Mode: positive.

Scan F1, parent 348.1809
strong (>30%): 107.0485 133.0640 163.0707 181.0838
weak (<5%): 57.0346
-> Ion C19H26NO5+, likely [M+NH4]+ of C19H22O5; structure open. Eluted at 4.5 min.
Annotated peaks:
- 107.0485 C7H7O+
- 133.0640 C9H9O+
Ranked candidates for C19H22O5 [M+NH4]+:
- OCC(O)COc1ccc(Cc2ccc(OCC3CO3)cc2)cc1, p=0.16
- none of these, p=0.84

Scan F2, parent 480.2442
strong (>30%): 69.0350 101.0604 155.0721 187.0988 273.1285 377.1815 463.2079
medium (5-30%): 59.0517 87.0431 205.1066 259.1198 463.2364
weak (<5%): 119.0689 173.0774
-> Composition C21H38NO11+; not identified further. Likely class: Carboxylic acids and derivatives. Eluted at 4.6 min.
Annotated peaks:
- 69.0350 C4H5O+
- 87.0431 C4H7O2+
- 101.0604 C5H9O2+
- 119.0689 C5H11O3+
- 155.0721 C8H11O3+
- 205.1066 C9H17O5+
- 259.1198 C12H19O6+
- 377.1815 C17H29O9+

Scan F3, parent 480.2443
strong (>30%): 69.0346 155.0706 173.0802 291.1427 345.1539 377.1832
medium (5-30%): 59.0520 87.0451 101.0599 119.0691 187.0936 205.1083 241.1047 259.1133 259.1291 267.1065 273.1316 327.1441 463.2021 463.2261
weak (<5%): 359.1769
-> Ion C21H38NO11+, likely [M+NH4]+ of C21H34O11; structure open. Eluted at 4.7 min.
Annotated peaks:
- 69.0346 C4H5O+
- 87.0451 C4H7O2+
- 101.0599 C5H9O2+
- 119.0691 C5H11O3+
- 155.0706 C8H11O3+
- 173.0802 C8H13O4+
- 205.1083 C9H17O5+
- 259.1133 C19H15O+
- 267.1065 C10H19O8+
- 273.1316 C13H21O6+
- 291.1427 C13H23O7+
- 345.1539 C16H25O8+
- 377.1832 C17H29O9+
Ranked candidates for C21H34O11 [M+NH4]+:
- COC(=O)CC(C)OC(=O)CC(C)OC(=O)CC(C)OC(=O)CC(C)OC(=O)CC(C)O (in silico), p=0.20
- none of these, p=0.80

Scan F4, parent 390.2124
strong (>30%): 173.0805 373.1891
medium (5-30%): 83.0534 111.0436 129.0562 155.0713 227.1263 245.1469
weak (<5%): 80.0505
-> Ion C18H32NO8+, likely [M+NH4]+ of C18H28O8; structure open. Likely class: Carboxylic acids and derivatives. Eluted at 4.8 min.
Annotated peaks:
- 111.0436 C6H7O2+
- 129.0562 C6H9O3+
- 155.0713 C8H11O3+
- 173.0805 C8H13O4+
- 227.1263 C12H19O4+
- 373.1891 C18H29O8+ (loss of NH3)
Ranked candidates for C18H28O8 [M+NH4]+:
- O=C1CCCCC(=O)OCCOC(=O)CCCCC(=O)OCCCCO1 (in silico), p=0.11
- none of these, p=0.89

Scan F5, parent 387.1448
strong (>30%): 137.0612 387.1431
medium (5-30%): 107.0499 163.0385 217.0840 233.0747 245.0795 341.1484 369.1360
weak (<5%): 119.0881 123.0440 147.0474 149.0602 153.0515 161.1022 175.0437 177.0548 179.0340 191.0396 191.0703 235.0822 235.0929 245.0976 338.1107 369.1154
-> Ion C21H23O7+, likely [M+H]+ of C21H22O7; structure open. Likely class: Isoflavonoids. Eluted at 4.9 min.
Annotated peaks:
- 107.0499 C7H7O+
- 123.0440 C7H7O2+
- 137.0612 C8H9O2+
- 149.0602 C9H9O2+
- 163.0385 C9H7O3+
- 177.0548 C10H9O3+
- 179.0340 C9H7O4+
- 191.0703 C11H11O3+
- 235.0822 C9H15O7+
- 245.0795 C14H13O4+
- 245.0976 C18H13O+
- 369.1360 C21H21O6+ (loss of H2O)
- 387.1431 precursor

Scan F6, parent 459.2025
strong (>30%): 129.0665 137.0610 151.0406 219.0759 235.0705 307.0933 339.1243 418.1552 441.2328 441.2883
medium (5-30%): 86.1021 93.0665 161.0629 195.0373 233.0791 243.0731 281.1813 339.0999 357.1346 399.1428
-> No annotation. Eluted at 4.9 min.

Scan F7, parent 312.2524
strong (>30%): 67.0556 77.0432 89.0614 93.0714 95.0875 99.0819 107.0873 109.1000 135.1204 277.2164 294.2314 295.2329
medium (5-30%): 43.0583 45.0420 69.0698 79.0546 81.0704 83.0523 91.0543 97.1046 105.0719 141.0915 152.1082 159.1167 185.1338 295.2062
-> Composition C18H34NO3+; not identified further. Eluted at 5.0 min.
Annotated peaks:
- 67.0556 C5H7+
- 69.0698 C5H9+
- 79.0546 C6H7+
- 81.0704 C6H9+
- 91.0543 C7H7+
- 93.0714 C7H9+
- 99.0819 C6H11O+
- 107.0873 C8H11+
- 109.1000 C8H13+
- 141.0915 C8H13O2+
- 152.1082 C9H14NO+
- 159.1167 C12H15+
- 277.2164 C18H29O2+ (loss of H2O + NH3)

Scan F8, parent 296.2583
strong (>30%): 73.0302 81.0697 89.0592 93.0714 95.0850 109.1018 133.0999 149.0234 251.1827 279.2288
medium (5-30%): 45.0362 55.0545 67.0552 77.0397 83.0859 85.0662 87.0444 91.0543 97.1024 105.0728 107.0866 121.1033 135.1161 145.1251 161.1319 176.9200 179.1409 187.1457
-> Composition C18H34NO2+; not identified further. Eluted at 5.0 min.
Annotated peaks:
- 55.0545 C4H7+
- 67.0552 C5H7+
- 77.0397 C6H5+
- 81.0697 C6H9+
- 83.0859 C6H11+
- 85.0662 C5H9O+
- 87.0444 C4H7O2+
- 91.0543 C7H7+
- 93.0714 C7H9+
- 95.0850 C7H11+
- 97.1024 C7H13+
- 107.0866 C8H11+
- 109.1018 C8H13+
- 133.0999 C10H13+
- 135.1161 C10H15+
- 161.1319 C12H17+

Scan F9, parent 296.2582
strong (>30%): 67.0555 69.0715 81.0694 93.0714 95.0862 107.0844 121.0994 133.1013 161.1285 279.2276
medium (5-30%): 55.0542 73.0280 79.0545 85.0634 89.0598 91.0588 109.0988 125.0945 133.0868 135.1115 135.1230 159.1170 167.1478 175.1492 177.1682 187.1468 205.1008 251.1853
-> Composition C18H34NO2+; not identified further. Eluted at 5.0 min.
Annotated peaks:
- 55.0542 C4H7+
- 67.0555 C5H7+
- 69.0715 C5H9+
- 73.0280 C3H5O2+
- 79.0545 C6H7+
- 81.0694 C6H9+
- 85.0634 C5H9O+
- 93.0714 C7H9+
- 95.0862 C7H11+
- 107.0844 C8H11+
- 133.1013 C10H13+
- 159.1170 C12H15+

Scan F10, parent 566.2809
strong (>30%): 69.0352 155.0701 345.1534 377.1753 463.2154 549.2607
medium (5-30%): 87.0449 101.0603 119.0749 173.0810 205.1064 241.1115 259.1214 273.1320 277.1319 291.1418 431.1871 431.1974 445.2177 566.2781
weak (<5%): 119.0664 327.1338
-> Composition C25H44NO13+; not identified further. Eluted at 5.1 min.
Annotated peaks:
- 69.0352 C4H5O+
- 87.0449 C4H7O2+
- 101.0603 C5H9O2+
- 155.0701 C8H11O3+
- 173.0810 C8H13O4+
- 205.1064 C9H17O5+
- 273.1320 C13H21O6+
- 291.1418 C13H23O7+
- 345.1534 C16H25O8+
- 463.2154 C21H35O11+
- 549.2607 C25H41O13+ (loss of NH3)
- 566.2781 precursor

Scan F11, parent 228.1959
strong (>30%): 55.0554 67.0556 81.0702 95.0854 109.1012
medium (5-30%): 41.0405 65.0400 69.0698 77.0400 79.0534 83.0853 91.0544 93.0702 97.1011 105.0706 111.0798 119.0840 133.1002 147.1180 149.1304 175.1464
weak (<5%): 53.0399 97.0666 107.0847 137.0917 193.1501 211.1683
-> Composition C13H26NO2+; not identified further. Eluted at 5.1 min.
Annotated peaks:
- 55.0554 C4H7+
- 65.0400 C5H5+
- 67.0556 C5H7+
- 69.0698 C5H9+
- 77.0400 C6H5+
- 79.0534 C6H7+
- 81.0702 C6H9+
- 83.0853 C6H11+
- 91.0544 C7H7+
- 93.0702 C7H9+
- 95.0854 C7H11+
- 97.1011 C7H13+
- 105.0706 C8H9+
- 109.1012 C8H13+
- 111.0798 C7H11O+
- 133.1002 C10H13+ (loss of C3H13NO2)
- 147.1180 C11H15+ (loss of C2H11NO2)

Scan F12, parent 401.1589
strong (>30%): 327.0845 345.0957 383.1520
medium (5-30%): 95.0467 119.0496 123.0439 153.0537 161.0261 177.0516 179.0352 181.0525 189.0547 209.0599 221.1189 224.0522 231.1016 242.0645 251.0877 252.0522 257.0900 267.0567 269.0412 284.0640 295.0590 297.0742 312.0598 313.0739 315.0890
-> Formula only (level 4): C21H19F3N4O, [M+H]+. Eluted at 5.1 min.
Annotated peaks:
- 119.0496 C8H7O+
- 153.0537 C6H8F3O+
- 221.1189 C11H14FN4+
- 224.0522 C14H7FNO+
- 231.1016 C12H14F3O+
- 251.0877 C17H12FO+
- 284.0640 C15H8F2N3O+
- 315.0890 C16H10F3N4+ (loss of C5H10O)
- 327.0845 C17H10F3N4+ (loss of C4H10O)
- 345.0957 C17H12F3N4O+ (loss of C4H8)
- 383.1520 C21H18F3N4+ (loss of H2O)

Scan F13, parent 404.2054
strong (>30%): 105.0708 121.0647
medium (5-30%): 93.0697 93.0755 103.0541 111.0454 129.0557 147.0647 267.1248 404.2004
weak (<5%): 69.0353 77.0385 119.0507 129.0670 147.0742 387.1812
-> Composition C22H30NO6+; not identified further. Eluted at 5.2 min.
Annotated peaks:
- 69.0353 C4H5O+
- 93.0697 C7H9+
- 103.0541 C8H7+
- 105.0708 C8H9+
- 111.0454 C6H7O2+
- 121.0647 C8H9O+
- 129.0557 C6H9O3+
- 147.0647 C6H11O4+
- 267.1248 C14H19O5+
- 387.1812 C22H27O6+ (loss of NH3)

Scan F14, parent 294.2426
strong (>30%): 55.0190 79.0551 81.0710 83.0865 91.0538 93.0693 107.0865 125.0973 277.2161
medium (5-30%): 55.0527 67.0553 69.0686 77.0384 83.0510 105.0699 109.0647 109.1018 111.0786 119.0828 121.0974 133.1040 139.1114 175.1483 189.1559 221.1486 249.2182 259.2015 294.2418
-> Composition C18H32NO2+; not identified further. Eluted at 5.2 min.
Annotated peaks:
- 55.0190 C3H3O+
- 67.0553 C5H7+
- 69.0686 C5H9+
- 77.0384 C6H5+
- 79.0551 C6H7+
- 81.0710 C6H9+
- 83.0510 C5H7O+
- 83.0865 C6H11+
- 91.0538 C7H7+
- 93.0693 C7H9+
- 105.0699 C8H9+
- 107.0865 C8H11+
- 109.0647 C7H9O+
- 109.1018 C8H13+
- 125.0973 C8H13O+
- 139.1114 C9H15O+
- 175.1483 C13H19+
- 277.2161 C18H29O2+ (loss of NH3)
- 294.2418 precursor

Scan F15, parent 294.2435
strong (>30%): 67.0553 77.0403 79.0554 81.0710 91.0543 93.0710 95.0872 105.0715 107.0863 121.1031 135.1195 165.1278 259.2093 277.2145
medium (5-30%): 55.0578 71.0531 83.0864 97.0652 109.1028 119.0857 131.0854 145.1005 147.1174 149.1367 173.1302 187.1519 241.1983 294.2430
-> Composition C18H32NO2+; not identified further. Eluted at 5.3 min.
Annotated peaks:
- 67.0553 C5H7+
- 77.0403 C6H5+
- 79.0554 C6H7+
- 81.0710 C6H9+
- 83.0864 C6H11+
- 91.0543 C7H7+
- 93.0710 C7H9+
- 95.0872 C7H11+
- 97.0652 C6H9O+
- 105.0715 C8H9+
- 107.0863 C8H11+
- 109.1028 C8H13+
- 119.0857 C9H11+
- 131.0854 C10H11+
- 145.1005 C11H13+
- 147.1174 C11H15+
- 165.1278 C11H17O+
- 277.2145 C18H29O2+ (loss of NH3)
- 294.2430 precursor

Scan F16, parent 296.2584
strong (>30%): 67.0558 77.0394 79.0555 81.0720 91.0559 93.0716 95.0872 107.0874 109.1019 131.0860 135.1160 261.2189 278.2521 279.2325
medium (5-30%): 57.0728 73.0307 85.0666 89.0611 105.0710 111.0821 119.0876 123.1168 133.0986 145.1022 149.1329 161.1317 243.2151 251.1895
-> Composition C18H34NO2+; not identified further. Eluted at 5.3 min.
Annotated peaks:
- 67.0558 C5H7+
- 77.0394 C6H5+
- 79.0555 C6H7+
- 85.0666 C5H9O+
- 91.0559 C7H7+
- 93.0716 C7H9+
- 95.0872 C7H11+
- 105.0710 C8H9+
- 109.1019 C8H13+
- 111.0821 C7H11O+
- 123.1168 C9H15+
- 131.0860 C10H11+
- 135.1160 C10H15+
- 145.1022 C11H13+
- 149.1329 C11H17+
- 161.1317 C12H17+
- 279.2325 C18H31O2+ (loss of NH3)

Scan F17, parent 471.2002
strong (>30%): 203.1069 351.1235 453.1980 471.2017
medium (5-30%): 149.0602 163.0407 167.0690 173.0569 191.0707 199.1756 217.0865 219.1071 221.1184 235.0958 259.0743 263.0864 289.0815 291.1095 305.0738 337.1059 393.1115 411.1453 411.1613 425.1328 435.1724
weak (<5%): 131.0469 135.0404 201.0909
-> Not annotated. Eluted at 5.3 min.

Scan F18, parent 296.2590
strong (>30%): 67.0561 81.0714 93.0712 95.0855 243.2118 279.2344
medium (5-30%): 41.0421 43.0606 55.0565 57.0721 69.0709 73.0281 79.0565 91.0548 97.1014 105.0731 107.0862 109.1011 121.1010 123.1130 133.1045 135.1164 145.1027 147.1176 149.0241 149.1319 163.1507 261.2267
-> Composition C18H34NO2+; not identified further. Eluted at 5.3 min.
Annotated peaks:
- 69.0709 C5H9+
- 73.0281 C3H5O2+
- 81.0714 C6H9+
- 91.0548 C7H7+
- 93.0712 C7H9+
- 95.0855 C7H11+
- 97.1014 C7H13+
- 107.0862 C8H11+
- 109.1011 C8H13+
- 121.1010 C9H13+
- 135.1164 C10H15+
- 145.1027 C11H13+
- 147.1176 C11H15+
- 149.1319 C11H17+
- 243.2118 C18H27+ (loss of 2 H2O + NH3)
- 279.2344 C18H31O2+ (loss of NH3)

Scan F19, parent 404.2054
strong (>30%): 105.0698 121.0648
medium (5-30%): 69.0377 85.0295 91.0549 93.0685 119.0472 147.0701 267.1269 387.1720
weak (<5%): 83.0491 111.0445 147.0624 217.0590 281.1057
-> Composition C22H30NO6+; not identified further. Eluted at 5.4 min.
Annotated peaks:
- 85.0295 C4H5O2+
- 91.0549 C7H7+
- 93.0685 C7H9+
- 105.0698 C8H9+
- 111.0445 C6H7O2+
- 121.0648 C8H9O+

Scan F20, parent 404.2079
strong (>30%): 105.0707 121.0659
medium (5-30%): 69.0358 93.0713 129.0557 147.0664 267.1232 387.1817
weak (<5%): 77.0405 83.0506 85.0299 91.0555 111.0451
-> Composition C22H30NO6+; not identified further. Eluted at 5.4 min.
Annotated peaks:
- 83.0506 C5H7O+
- 93.0713 C7H9+
- 105.0707 C8H9+
- 111.0451 C6H7O2+
- 121.0659 C8H9O+
- 129.0557 C6H9O3+
- 147.0664 C6H11O4+
- 267.1232 C14H19O5+
- 387.1817 C22H27O6+ (loss of NH3)

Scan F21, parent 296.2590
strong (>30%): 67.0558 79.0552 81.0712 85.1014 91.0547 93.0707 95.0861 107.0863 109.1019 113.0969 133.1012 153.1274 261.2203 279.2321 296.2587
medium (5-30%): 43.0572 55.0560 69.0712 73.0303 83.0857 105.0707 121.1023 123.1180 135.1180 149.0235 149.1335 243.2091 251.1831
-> Composition C18H34NO2+; not identified further. Eluted at 5.5 min.
Annotated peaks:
- 67.0558 C5H7+
- 69.0712 C5H9+
- 79.0552 C6H7+
- 81.0712 C6H9+
- 83.0857 C6H11+
- 85.1014 C6H13+
- 91.0547 C7H7+
- 93.0707 C7H9+
- 95.0861 C7H11+
- 105.0707 C8H9+
- 107.0863 C8H11+
- 109.1019 C8H13+
- 113.0969 C7H13O+
- 121.1023 C9H13+
- 123.1180 C9H15+
- 133.1012 C10H13+
- 135.1180 C10H15+
- 149.1335 C11H17+
- 153.1274 C10H17O+
- 243.2091 C18H27+ (loss of 2 H2O + NH3)
- 261.2203 C18H29O+ (loss of H2O + NH3)
- 279.2321 C18H31O2+ (loss of NH3)
- 296.2587 precursor

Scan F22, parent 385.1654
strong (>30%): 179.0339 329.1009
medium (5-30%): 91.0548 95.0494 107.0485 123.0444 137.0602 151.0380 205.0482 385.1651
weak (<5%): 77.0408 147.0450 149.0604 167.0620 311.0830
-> Ion C22H25O6+, likely [M+H]+ of C22H24O6; structure open. Eluted at 5.5 min.
Annotated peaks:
- 91.0548 C7H7+
- 95.0494 C6H7O+
- 107.0485 C7H7O+
- 123.0444 C7H7O2+
- 137.0602 C8H9O2+
- 147.0450 C9H7O2+
- 149.0604 C9H9O2+
- 151.0380 C8H7O3+
- 179.0339 C9H7O4+
- 205.0482 C11H9O4+
- 329.1009 C18H17O6+ (loss of C4H8)
- 385.1651 precursor

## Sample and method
Source given for the study: unidentified soil organisms
Acquired on: TripleTOF 5600
This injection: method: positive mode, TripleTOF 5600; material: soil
Data set: Nitrogen deposition soil samples
Keywords: untargeted soil metabolomics
